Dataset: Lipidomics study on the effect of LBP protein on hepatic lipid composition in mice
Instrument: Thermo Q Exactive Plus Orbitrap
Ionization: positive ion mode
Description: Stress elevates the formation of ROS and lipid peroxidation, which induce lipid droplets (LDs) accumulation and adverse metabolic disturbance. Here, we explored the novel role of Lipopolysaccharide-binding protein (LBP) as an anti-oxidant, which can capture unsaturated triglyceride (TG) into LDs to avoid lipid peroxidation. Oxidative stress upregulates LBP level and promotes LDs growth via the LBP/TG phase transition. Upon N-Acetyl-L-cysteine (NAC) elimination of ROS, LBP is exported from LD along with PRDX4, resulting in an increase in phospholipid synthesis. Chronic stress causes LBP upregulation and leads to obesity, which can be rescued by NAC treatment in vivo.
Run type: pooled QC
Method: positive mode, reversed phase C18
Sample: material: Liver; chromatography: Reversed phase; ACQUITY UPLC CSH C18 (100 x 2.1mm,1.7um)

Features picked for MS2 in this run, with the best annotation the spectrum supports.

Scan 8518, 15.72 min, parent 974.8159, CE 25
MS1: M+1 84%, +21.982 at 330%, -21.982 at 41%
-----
m/z: 79.0546; h: 46; assignment: C6H7+
m/z: 81.0704; h: 100; assignment: C6H9+
m/z: 91.0544; h: 59; assignment: C7H7+
m/z: 93.0700; h: 61; assignment: C7H9+
m/z: 95.0855; h: 87; assignment: C7H11+
m/z: 105.0700; h: 50; assignment: C8H9+
m/z: 109.1013; h: 58; assignment: C8H13+
m/z: 119.0857; h: 50; assignment: C9H11+
m/z: 121.1008; h: 40; assignment: C9H13+
m/z: 131.0855; h: 36; assignment: C10H11+
m/z: 133.1004; h: 32
m/z: 301.2010; h: 41; assignment: C16H29O5+
m/z: 301.2428; h: 68
m/z: 625.5089; h: 33; assignment: C40H67NO4+•
m/z: 626.5140; h: 47; assignment: C40H68NO4+
m/z: 627.5207; h: 52; assignment: C40H69NO4+•
m/z: 628.5263; h: 63
m/z: 629.5370; h: 44; assignment: C40H71NO4+•
m/z: 646.4844; h: 60; assignment: C42H64NO4+
m/z: 652.5252; h: 40
m/z: 677.5352; h: 38
m/z: 718.4795; h: 41
-----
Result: Ion formula C63H108NO6+; adduct and structure open.

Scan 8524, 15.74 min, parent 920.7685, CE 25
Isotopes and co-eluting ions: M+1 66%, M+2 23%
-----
m/z: 79.0547; h: 8; assignment: C6H7+
m/z: 81.0703; h: 25; assignment: C6H9+
m/z: 91.0546; h: 9; assignment: C7H7+
m/z: 93.0702; h: 10; assignment: C7H9+
m/z: 95.0858; h: 24; assignment: C7H11+
m/z: 105.0701; h: 9; assignment: C8H9+
m/z: 107.0857; h: 9; assignment: C8H11+
m/z: 109.1013; h: 12; assignment: C8H13+
m/z: 119.0855; h: 10; assignment: C9H11+
m/z: 121.1012; h: 11; assignment: C9H13+
m/z: 123.1167; h: 9; assignment: C9H15+
m/z: 133.1010; h: 13; assignment: C10H13+
m/z: 135.1166; h: 7; assignment: C10H15+
m/z: 161.1323; h: 7; assignment: C12H17+
m/z: 175.1478; h: 8; assignment: C13H19+
m/z: 203.1791; h: 24; assignment: C15H23+
m/z: 263.2364; h: 11; assignment: C18H31O+
m/z: 269.2256; h: 14
m/z: 287.2362; h: 11; assignment: C20H31O+
m/z: 337.2728; h: 33; assignment: C21H37O3+
m/z: 599.5025; h: 100; assignment: C39H67O4+
m/z: 623.5029; h: 42; assignment: C41H67O4+
-----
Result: Level 3: TG 56:8 | C59H98O6 | [M+NH4]+.

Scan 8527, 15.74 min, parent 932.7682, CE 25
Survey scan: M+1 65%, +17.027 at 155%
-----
m/z: 79.0548; h: 8; assignment: C6H7+
m/z: 81.0703; h: 23; assignment: C6H9+
m/z: 83.0859; h: 9; assignment: C6H11+
m/z: 91.0545; h: 8; assignment: C7H7+
m/z: 93.0702; h: 11; assignment: C7H9+
m/z: 95.0858; h: 23; assignment: C7H11+
m/z: 97.1015; h: 8; assignment: C7H13+
m/z: 107.0857; h: 8; assignment: C8H11+
m/z: 109.1013; h: 13; assignment: C8H13+
m/z: 119.0855; h: 8; assignment: C9H11+
m/z: 121.1012; h: 13; assignment: C9H13+
m/z: 123.1168; h: 8; assignment: C9H15+
m/z: 131.0853; h: 7; assignment: C10H11+
m/z: 133.1011; h: 8; assignment: C10H13+
m/z: 135.1166; h: 11; assignment: C10H15+
m/z: 251.2364; h: 7; assignment: C17H31O+
m/z: 311.2359; h: 7
m/z: 325.2729; h: 7; assignment: C20H37O3+
m/z: 337.2731; h: 9; assignment: C21H37O3+
m/z: 587.5024; h: 100; assignment: C38H67O4+
m/z: 635.5029; h: 20; assignment: C42H67O4+
m/z: 647.5031; h: 23; assignment: C43H67O4+
-----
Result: [M+NH4]+ of TG 57:9, C60H98O6 (rule-based lipid annotation).
